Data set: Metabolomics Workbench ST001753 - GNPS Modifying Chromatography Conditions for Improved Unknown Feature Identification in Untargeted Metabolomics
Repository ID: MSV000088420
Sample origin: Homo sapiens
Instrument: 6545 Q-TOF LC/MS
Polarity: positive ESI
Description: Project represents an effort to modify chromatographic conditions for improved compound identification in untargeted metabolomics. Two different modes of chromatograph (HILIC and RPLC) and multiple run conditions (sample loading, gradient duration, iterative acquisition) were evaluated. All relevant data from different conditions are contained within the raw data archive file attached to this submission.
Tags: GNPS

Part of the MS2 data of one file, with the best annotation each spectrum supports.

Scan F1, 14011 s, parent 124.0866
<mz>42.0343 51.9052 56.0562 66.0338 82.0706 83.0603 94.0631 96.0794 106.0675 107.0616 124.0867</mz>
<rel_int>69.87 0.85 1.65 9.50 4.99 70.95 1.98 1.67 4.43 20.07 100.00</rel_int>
<ion>"C2H4N+ (loss of C4H6N2)" "" "" "C4H4N+ (loss of C2H6N2)" "" "C4H7N2+ (loss of C2H3N)" "" "" "" "" "C6H10N3+ (precursor)"</ion>
Annotation: Ion formula C6H10N3+; adduct and structure open. Possibly formed in the source.

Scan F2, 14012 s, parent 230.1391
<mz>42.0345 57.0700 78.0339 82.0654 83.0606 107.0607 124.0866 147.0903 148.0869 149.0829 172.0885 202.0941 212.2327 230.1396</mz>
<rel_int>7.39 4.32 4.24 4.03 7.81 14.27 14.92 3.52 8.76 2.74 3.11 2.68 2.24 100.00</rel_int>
<ion>"C2H4N+" "C4H9+" "C5H4N+" "C5H8N+" "C4H7N2+" "C6H7N2+" "C6H10N3+" "C9H11N2+ (loss of C3H5N3)" "C8H10N3+ (loss of C4H6N2)" "C7H9N4+ (loss of C5H7N)" "" "" "" "C12H16N5+ (precursor)"</ion>
Annotation: Ion formula C12H16N5+; adduct and structure open.

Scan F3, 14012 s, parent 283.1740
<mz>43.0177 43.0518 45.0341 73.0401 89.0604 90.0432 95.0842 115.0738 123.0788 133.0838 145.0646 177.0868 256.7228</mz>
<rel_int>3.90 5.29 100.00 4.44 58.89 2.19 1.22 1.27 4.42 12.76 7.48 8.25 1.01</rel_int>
<ion>"" "" "C2H5O+" "" "C4H9O2+ (*CCOCCO)" "" "" "" "" "" "C10H9O+" "" ""</ion>
Annotation: Best structure, with high confidence: Hexaethylene glycol, OCCOCCOCCOCCOCCOCCO (C12H26O7, [M+H]+). Likely class: Organooxygen compounds.
Ranked candidates for C12H26O7 [M+H]+: Hexaethylene glycol, OCCOCCOCCOCCOCCOCCO: 0.95; other: 0.05

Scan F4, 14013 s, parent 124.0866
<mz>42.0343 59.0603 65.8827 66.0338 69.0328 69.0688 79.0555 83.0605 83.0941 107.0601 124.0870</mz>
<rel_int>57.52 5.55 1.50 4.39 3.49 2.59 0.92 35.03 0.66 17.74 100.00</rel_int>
<ion>"C2H4N+ (loss of C4H6N2)" "C2H7N2+ (loss of C4H3N)" "" "C4H4N+ (loss of C2H6N2)" "" "C5H9+ (loss of CHN3)" "" "C4H7N2+ (loss of C2H3N)" "" "C6H7N2+ (loss of NH3)" "C6H10N3+ (precursor)"</ion>
Annotation: Ion formula C6H10N3+; adduct and structure open. Possibly formed in the source.

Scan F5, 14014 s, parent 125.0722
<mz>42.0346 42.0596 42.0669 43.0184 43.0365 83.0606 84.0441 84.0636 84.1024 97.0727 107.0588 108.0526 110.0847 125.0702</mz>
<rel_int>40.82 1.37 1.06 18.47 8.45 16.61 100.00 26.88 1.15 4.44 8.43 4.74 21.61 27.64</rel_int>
<ion>"C2H4N+ (loss of C4H5NO)" "" "" "C2H3O+ (loss of C4H6N2)" "" "C4H7N2+ (loss of C2H2O)" "C4H6NO+ (loss of C2H3N)" "" "" "" "" "" "" "C6H9N2O+ (precursor)"</ion>
Annotation: Ion formula C6H9N2O+; adduct and structure open.

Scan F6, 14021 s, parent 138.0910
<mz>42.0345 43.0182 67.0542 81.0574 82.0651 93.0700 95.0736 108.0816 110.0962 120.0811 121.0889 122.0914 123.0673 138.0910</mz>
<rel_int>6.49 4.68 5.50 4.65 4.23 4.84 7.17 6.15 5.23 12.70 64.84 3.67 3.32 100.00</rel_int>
<ion>"C2H4N+ (loss of C6H8O)" "C2H3O+ (loss of C6H9N)" "C5H7+ (loss of C3H5NO)" "" "C5H8N+ (loss of C3H4O)" "C7H9+ (loss of CH3NO)" "" "C7H10N+ (loss of CH2O)" "C7H12N+ (loss of CO)" "C8H10N+ (loss of H2O)" "C8H11N+•" "" "" "C8H12NO+ (precursor)"</ion>
Annotation: Likely formula C8H11NO ([M+H]+, ion C8H12NO+).
Ranked candidates: 2,4,6-Trimethylpyridine 1-oxide, Cc1cc(C)[n+]([O-])c(C)c1 as [M+H]+: 0.25; 1-hydroxy-2,4,5-trimethylpyridin-1-ium, Cc1cc(C)[n+](O)cc1C as [M]+: 0.13; 1-hydroxy-2,3,6-trimethylpyridin-1-ium, Cc1ccc(C)[n+](O)c1C as [M]+: 0.09; 1-hydroxy-2,3,4-trimethylpyridin-1-ium, Cc1cc[n+](O)c(C)c1C as [M]+: 0.07; 2,3,5-trimethyl-1-oxidopyridin-1-ium, Cc1cc(C)c(C)[n+]([O-])c1 as [M+H]+: 0.04; other: 0.42

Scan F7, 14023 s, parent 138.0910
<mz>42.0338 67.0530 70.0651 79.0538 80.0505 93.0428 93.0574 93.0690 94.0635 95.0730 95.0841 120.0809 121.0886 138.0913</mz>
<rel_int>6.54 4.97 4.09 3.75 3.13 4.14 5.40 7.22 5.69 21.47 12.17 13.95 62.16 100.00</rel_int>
<ion>"C2H4N+ (loss of C6H8O)" "C5H7+ (loss of C3H5NO)" "C4H8N+ (loss of C4H4O)" "C6H7+ (loss of C2H5NO)" "" "" "" "C7H9+ (loss of CH3NO)" "" "" "" "C8H10N+ (loss of H2O)" "C8H11N+•" "C8H12NO+ (precursor)"</ion>
Annotation: Likely formula C8H11NO ([M+H]+, ion C8H12NO+).
Ranked candidates: 2,4,6-Trimethylpyridine 1-oxide, Cc1cc(C)[n+]([O-])c(C)c1 as [M+H]+: 0.25; 1-hydroxy-2,4,5-trimethylpyridin-1-ium, Cc1cc(C)[n+](O)cc1C as [M]+: 0.13; 1-hydroxy-2,3,6-trimethylpyridin-1-ium, Cc1ccc(C)[n+](O)c1C as [M]+: 0.09; 1-hydroxy-2,3,4-trimethylpyridin-1-ium, Cc1cc[n+](O)c(C)c1C as [M]+: 0.07; 2,3,5-trimethyl-1-oxidopyridin-1-ium, Cc1cc(C)c(C)[n+]([O-])c1 as [M+H]+: 0.04; other: 0.42

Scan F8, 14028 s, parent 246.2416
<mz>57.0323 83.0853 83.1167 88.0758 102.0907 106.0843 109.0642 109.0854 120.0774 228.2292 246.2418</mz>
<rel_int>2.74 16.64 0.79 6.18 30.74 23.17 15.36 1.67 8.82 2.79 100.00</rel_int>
<ion>"C3H5O+" "C6H11+" "" "" "" "" "" "" "" "" "C14H32NO2+ (precursor)"</ion>
Annotation: Ion formula C14H32NO2+; adduct and structure open. Likely class: Fatty Acyls.

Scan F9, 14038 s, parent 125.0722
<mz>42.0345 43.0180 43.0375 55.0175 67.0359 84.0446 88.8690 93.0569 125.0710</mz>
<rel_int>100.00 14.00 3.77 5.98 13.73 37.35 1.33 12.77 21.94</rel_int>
<ion>"C2H4N+ (loss of C4H5NO)" "C2H3O+ (loss of C4H6N2)" "" "C3H3O+ (loss of C3H6N2)" "" "C4H6NO+ (loss of C2H3N)" "" "" "C6H9N2O+ (precursor)"</ion>
Annotation: Ion formula C6H9N2O+; adduct and structure open.

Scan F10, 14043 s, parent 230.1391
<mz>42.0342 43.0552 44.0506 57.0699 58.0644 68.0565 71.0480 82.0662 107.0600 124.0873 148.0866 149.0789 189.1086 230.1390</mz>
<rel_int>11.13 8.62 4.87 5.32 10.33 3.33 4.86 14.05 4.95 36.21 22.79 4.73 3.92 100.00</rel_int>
<ion>"C2H4N+" "C3H7+" "" "C4H9+" "C3H8N+" "" "" "" "C6H7N2+" "C6H10N3+" "C8H10N3+ (loss of C4H6N2)" "" "" "C12H16N5+ (precursor)"</ion>
Annotation: Ion formula C12H16N5+; adduct and structure open.

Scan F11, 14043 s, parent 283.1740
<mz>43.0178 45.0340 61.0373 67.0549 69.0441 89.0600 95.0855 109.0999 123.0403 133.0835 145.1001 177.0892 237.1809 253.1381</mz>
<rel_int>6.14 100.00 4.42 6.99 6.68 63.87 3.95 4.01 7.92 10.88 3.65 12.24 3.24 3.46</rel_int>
<ion>"C2H3O+" "C2H5O+" "" "C5H7+" "" "C4H9O2+ (*CCOCCO)" "" "C8H13+" "" "" "" "" "" ""</ion>
Annotation: Best structure, with high confidence: Hexaethylene glycol, OCCOCCOCCOCCOCCOCCO (C12H26O7, [M+H]+).
Ranked candidates for C12H26O7 [M+H]+: Hexaethylene glycol, OCCOCCOCCOCCOCCOCCO: 0.94; other: 0.06

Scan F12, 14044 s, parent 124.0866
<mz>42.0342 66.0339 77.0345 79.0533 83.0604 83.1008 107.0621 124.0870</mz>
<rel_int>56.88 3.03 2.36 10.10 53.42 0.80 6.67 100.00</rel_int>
<ion>"C2H4N+ (loss of C4H6N2)" "C4H4N+ (loss of C2H6N2)" "" "" "C4H7N2+ (loss of C2H3N)" "" "" "C6H10N3+ (precursor)"</ion>
Annotation: Ion formula C6H10N3+; adduct and structure open. Possibly formed in the source.

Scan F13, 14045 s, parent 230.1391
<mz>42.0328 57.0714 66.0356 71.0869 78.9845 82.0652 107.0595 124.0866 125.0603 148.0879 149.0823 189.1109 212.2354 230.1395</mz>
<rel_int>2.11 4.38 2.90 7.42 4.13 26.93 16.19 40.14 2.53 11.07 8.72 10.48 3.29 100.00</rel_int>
<ion>"C2H4N+" "" "" "" "" "C5H8N+" "C6H7N2+" "C6H10N3+" "" "" "C7H9N4+ (loss of C5H7N)" "" "" "C12H16N5+ (precursor)"</ion>
Annotation: Ion formula C12H16N5+; adduct and structure open.

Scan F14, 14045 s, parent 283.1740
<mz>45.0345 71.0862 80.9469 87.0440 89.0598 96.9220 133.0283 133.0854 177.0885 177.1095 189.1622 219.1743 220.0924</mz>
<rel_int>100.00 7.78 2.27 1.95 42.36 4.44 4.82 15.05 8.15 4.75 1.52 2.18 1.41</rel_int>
<ion>"C2H5O+" "C5H11+" "" "" "C4H9O2+ (*CCOCCO)" "" "" "C6H13O3+ (*CCOCCOCCO)" "" "" "" "" ""</ion>
Annotation: Best structure, with high confidence: Hexaethylene glycol, OCCOCCOCCOCCOCCOCCO (C12H26O7, [M+H]+).
Ranked candidates for C12H26O7 [M+H]+: Hexaethylene glycol, OCCOCCOCCOCCOCCOCCO: 0.95; other: 0.05

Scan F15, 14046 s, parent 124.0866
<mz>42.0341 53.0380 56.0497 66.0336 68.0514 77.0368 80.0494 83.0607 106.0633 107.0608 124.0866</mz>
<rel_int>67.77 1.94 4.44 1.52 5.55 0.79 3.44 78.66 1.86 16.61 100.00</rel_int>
<ion>"C2H4N+ (loss of C4H6N2)" "" "C3H6N+ (loss of C3H4N2)" "" "" "" "C5H6N+ (loss of CH4N2)" "C4H7N2+ (loss of C2H3N)" "" "C6H7N2+ (loss of NH3)" "C6H10N3+ (precursor)"</ion>
Annotation: Ion formula C6H10N3+; adduct and structure open. Possibly formed in the source.

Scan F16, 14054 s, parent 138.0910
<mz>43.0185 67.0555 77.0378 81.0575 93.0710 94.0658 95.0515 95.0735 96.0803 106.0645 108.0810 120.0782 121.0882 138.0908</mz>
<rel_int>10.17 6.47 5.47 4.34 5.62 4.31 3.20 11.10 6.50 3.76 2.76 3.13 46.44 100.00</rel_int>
<ion>"C2H3O+ (loss of C6H9N)" "" "C6H5+ (loss of C2H7NO)" "" "" "C6H8N+ (loss of C2H4O)" "" "" "C6H10N+ (loss of C2H2O)" "C7H8N+ (loss of CH4O)" "C7H10N+ (loss of CH2O)" "" "C8H11N+•" "C8H12NO+ (precursor)"</ion>
Annotation: Likely formula C8H11NO ([M+H]+, ion C8H12NO+).
Ranked candidates: 2,4,6-Trimethylpyridine 1-oxide, Cc1cc(C)[n+]([O-])c(C)c1 as [M+H]+: 0.25; 1-hydroxy-2,4,5-trimethylpyridin-1-ium, Cc1cc(C)[n+](O)cc1C as [M]+: 0.13; 1-hydroxy-2,3,6-trimethylpyridin-1-ium, Cc1ccc(C)[n+](O)c1C as [M]+: 0.09; 1-hydroxy-2,3,4-trimethylpyridin-1-ium, Cc1cc[n+](O)c(C)c1C as [M]+: 0.07; 2,3,5-trimethyl-1-oxidopyridin-1-ium, Cc1cc(C)c(C)[n+]([O-])c1 as [M+H]+: 0.04; other: 0.42

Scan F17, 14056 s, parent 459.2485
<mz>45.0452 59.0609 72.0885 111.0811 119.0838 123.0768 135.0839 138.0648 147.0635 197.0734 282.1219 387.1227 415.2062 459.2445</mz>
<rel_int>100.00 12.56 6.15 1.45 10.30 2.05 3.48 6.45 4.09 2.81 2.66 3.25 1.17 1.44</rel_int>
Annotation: Unknown.

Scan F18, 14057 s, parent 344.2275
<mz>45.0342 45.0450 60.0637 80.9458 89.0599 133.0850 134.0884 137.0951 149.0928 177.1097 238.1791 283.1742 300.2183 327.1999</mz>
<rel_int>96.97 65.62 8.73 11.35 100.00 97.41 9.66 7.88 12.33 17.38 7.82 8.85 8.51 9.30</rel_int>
<ion>"C2H5O+" "" "" "" "C4H9O2+ (*CCOCCO)" "C6H13O3+ (*CCOCCOCCO)" "" "C9H13O+" "" "" "" "C12H27O7+ (*OCCOCCOCCOCCOCCOCCO)" "" "C14H31O8+ (loss of NH3)"</ion>
Annotation: Best structure, with high confidence: heptaethylene glycol, OCCOCCOCCOCCOCCOCCOCCO (C14H30O8, [M+NH4]+).
Ranked candidates for C14H30O8 [M+NH4]+: heptaethylene glycol, OCCOCCOCCOCCOCCOCCOCCO: 0.94; other: 0.06

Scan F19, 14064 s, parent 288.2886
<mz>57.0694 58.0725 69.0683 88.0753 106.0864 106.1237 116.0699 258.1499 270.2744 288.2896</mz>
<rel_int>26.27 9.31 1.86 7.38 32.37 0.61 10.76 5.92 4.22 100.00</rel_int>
<ion>"C4H9+" "" "" "" "" "" "" "" "" "C17H38NO2+ (precursor)"</ion>
Annotation: Ion formula C17H38NO2+; adduct and structure open.

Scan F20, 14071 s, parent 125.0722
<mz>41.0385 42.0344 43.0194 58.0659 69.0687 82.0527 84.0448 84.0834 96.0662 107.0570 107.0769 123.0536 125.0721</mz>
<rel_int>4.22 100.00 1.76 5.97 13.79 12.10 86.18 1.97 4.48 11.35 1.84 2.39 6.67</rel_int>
<ion>"C3H5+ (loss of C3H4N2O)" "C2H4N+ (loss of C4H5NO)" "" "C3H8N+ (loss of C3HNO)" "C5H9+ (loss of CN2O)" "" "C4H6NO+ (loss of C2H3N)" "" "" "" "" "" "C6H9N2O+ (precursor)"</ion>
Annotation: Ion formula C6H9N2O+; adduct and structure open.

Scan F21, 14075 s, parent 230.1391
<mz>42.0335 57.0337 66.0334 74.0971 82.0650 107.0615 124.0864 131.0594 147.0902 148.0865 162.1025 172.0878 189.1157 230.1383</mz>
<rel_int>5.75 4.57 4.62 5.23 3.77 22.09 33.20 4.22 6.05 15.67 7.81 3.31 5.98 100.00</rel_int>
<ion>"C2H4N+" "" "C4H4N+" "C4H12N+" "C5H8N+" "" "C6H10N3+" "C8H7N2+ (loss of C4H9N3)" "" "C8H10N3+ (loss of C4H6N2)" "C9H12N3+ (loss of C3H4N2)" "C10H10N3+ (loss of C2H6N2)" "" "C12H16N5+ (precursor)"</ion>
Annotation: Ion formula C12H16N5+; adduct and structure open. Likely class: Diazines.

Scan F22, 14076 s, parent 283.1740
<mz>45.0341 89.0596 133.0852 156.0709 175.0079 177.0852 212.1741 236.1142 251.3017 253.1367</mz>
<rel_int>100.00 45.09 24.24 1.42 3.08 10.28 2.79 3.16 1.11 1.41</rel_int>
<ion>"C2H5O+" "C4H9O2+ (*CCOCCO)" "C6H13O3+ (*CCOCCOCCO)" "" "" "" "" "" "" ""</ion>
Annotation: Best structure, with high confidence: Hexaethylene glycol, OCCOCCOCCOCCOCCOCCO (C12H26O7, [M+H]+). Likely class: Organooxygen compounds.
Ranked candidates for C12H26O7 [M+H]+: Hexaethylene glycol, OCCOCCOCCOCCOCCOCCO: 0.96; other: 0.04

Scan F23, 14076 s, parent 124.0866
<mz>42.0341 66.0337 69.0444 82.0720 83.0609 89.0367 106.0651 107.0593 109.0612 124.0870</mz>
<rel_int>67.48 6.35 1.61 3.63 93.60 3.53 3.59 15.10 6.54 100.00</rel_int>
<ion>"C2H4N+ (loss of C4H6N2)" "C4H4N+ (loss of C2H6N2)" "" "" "C4H7N2+ (loss of C2H3N)" "" "" "C6H7N2+ (loss of NH3)" "" "C6H10N3+ (precursor)"</ion>
Annotation: Ion formula C6H10N3+; adduct and structure open. Possibly formed in the source.

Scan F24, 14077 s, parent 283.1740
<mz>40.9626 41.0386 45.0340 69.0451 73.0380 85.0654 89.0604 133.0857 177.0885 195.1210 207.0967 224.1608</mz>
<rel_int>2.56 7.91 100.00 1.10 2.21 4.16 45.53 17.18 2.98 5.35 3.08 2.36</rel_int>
<ion>"" "C3H5+" "C2H5O+" "" "" "C5H9O+" "C4H9O2+ (*CCOCCO)" "C6H13O3+ (*CCOCCOCCO)" "" "C8H19O5+ (*OCCOCCOCCOCCO)" "" ""</ion>
Annotation: Best structure, with high confidence: Hexaethylene glycol, OCCOCCOCCOCCOCCOCCO (C12H26O7, [M+H]+).
Ranked candidates for C12H26O7 [M+H]+: Hexaethylene glycol, OCCOCCOCCOCCOCCOCCO: 0.95; other: 0.05

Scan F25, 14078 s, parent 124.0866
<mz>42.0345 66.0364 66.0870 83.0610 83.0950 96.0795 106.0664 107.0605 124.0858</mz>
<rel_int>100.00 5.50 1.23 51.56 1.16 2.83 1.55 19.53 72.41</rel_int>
<ion>"C2H4N+ (loss of C4H6N2)" "" "" "C4H7N2+ (loss of C2H3N)" "" "" "" "C6H7N2+ (loss of NH3)" "C6H10N3+ (precursor)"</ion>
Annotation: Ion formula C6H10N3+; adduct and structure open. Possibly formed in the source.

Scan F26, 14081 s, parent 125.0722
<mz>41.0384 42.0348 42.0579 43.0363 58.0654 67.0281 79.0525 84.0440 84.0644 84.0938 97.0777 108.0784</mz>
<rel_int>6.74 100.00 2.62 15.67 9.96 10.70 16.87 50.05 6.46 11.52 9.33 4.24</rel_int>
<ion>"C3H5+ (loss of C3H4N2O)" "C2H4N+ (loss of C4H5NO)" "" "" "C3H8N+ (loss of C3HNO)" "C3H3N2+ (loss of C3H6O)" "" "C4H6NO+ (loss of C2H3N)" "" "" "" ""</ion>
Annotation: Ion formula C6H9N2O+; adduct and structure open.

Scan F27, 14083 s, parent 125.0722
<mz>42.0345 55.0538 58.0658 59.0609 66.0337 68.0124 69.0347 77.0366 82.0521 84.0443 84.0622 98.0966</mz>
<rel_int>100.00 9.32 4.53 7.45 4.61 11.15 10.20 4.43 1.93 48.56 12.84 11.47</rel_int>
<ion>"C2H4N+ (loss of C4H5NO)" "C4H7+ (loss of C2H2N2O)" "C3H8N+ (loss of C3HNO)" "C2H7N2+ (loss of C4H2O)" "C4H4N+ (loss of C2H5NO)" "C3H2NO+ (loss of C3H7N)" "" "" "" "C4H6NO+ (loss of C2H3N)" "" ""</ion>
Annotation: Ion formula C6H9N2O+; adduct and structure open.

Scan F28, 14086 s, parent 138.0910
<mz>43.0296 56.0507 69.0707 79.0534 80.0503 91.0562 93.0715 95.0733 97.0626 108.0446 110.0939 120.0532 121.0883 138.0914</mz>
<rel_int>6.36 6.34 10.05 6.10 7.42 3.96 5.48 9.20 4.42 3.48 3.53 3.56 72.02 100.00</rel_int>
<ion>"" "" "C5H9+ (loss of C3H3NO)" "C6H7+ (loss of C2H5NO)" "C5H6N+ (loss of C3H6O)" "" "" "" "" "C6H6NO+ (loss of C2H6)" "" "" "C8H11N+•" "C8H12NO+ (precursor)"</ion>
Annotation: Ion formula C8H12NO+; adduct and structure open.
Ranked candidates: 2,4,6-Trimethylpyridine 1-oxide, Cc1cc(C)[n+]([O-])c(C)c1 as [M+H]+: 0.24; 1-hydroxy-2,4,5-trimethylpyridin-1-ium, Cc1cc(C)[n+](O)cc1C as [M]+: 0.13; 1-hydroxy-2,3,6-trimethylpyridin-1-ium, Cc1ccc(C)[n+](O)c1C as [M]+: 0.09; 1-hydroxy-2,3,4-trimethylpyridin-1-ium, Cc1cc[n+](O)c(C)c1C as [M]+: 0.07; 2,3,5-trimethyl-1-oxidopyridin-1-ium, Cc1cc(C)c(C)[n+]([O-])c1 as [M+H]+: 0.04; other: 0.43

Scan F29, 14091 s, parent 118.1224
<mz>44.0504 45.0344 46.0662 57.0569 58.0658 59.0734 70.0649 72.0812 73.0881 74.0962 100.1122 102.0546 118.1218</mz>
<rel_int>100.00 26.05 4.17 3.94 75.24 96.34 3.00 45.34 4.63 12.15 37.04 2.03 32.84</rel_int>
<ion>"C2H6N+ (loss of C4H10O)" "C2H5O+ (loss of C4H11N)" "" "" "C3H8N+ (loss of C3H8O)" "" "C4H8N+ (loss of C2H8O)" "C4H10N+ (loss of C2H6O)" "" "C4H12N+ (loss of C2H4O)" "C6H14N+ (loss of H2O)" "" "C6H16NO+ (precursor)"</ion>
Annotation: C6H15NO, [M+H]+: N,N-Diethylethanolamine or an isomer (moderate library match). CCN(CC)CCO

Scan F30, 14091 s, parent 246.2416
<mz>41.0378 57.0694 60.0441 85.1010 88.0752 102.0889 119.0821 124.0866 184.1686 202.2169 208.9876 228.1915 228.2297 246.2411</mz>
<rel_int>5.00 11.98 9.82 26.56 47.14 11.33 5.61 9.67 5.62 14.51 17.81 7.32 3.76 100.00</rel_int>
<ion>"C3H5+" "C4H9+" "C2H6NO+" "C6H13+" "C4H10NO+" "" "" "" "C11H22NO+ (loss of C3H10O)" "C12H28NO+ (loss of C2H4O)" "" "" "" "C14H32NO2+ (precursor)"</ion>
Annotation: Likely formula C14H31NO2 ([M+H]+, ion C14H32NO2+).
Ranked candidates: 2-[decyl(2-hydroxyethyl)amino]ethanol, CCCCCCCCCCN(CCO)CCO as [M+H]+: 0.36; Myristic acid, CCCCCCCCCCCCCC(=O)O as [M+NH4]+: 0.09; other: 0.55

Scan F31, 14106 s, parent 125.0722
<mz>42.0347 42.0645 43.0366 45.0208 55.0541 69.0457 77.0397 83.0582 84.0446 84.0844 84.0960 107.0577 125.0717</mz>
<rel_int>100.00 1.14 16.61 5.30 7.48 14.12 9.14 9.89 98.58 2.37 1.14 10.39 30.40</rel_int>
<ion>"C2H4N+ (loss of C4H5NO)" "" "" "" "C4H7+ (loss of C2H2N2O)" "C3H5N2+ (loss of C3H4O)" "" "" "C4H6NO+ (loss of C2H3N)" "" "" "" "C6H9N2O+ (precursor)"</ion>
Annotation: Ion formula C6H9N2O+; adduct and structure open.

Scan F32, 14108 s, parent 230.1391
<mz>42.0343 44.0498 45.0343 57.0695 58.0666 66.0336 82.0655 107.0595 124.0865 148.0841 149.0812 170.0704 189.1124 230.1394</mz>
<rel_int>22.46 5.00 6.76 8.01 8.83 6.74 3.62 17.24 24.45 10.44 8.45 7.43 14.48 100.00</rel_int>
<ion>"C2H4N+" "C2H6N+" "" "C4H9+" "" "C4H4N+" "C5H8N+" "C6H7N2+" "C6H10N3+" "" "C7H9N4+ (loss of C5H7N)" "C10H8N3+ (loss of C2H8N2)" "C10H13N4+ (loss of C2H3N)" "C12H16N5+ (precursor)"</ion>
Annotation: Ion formula C12H16N5+; adduct and structure open. Likely class: Diazines.

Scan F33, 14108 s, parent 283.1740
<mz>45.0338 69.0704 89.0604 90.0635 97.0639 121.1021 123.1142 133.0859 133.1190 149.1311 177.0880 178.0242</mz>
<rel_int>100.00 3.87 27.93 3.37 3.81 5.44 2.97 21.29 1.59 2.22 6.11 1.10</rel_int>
<ion>"C2H5O+" "" "C4H9O2+ (*CCOCCO)" "" "" "C9H13+" "" "C6H13O3+ (*CCOCCOCCO)" "" "" "" ""</ion>
Annotation: Best structure, with high confidence: Hexaethylene glycol, OCCOCCOCCOCCOCCOCCO (C12H26O7, [M+H]+).
Ranked candidates for C12H26O7 [M+H]+: Hexaethylene glycol, OCCOCCOCCOCCOCCOCCO: 0.95; other: 0.05
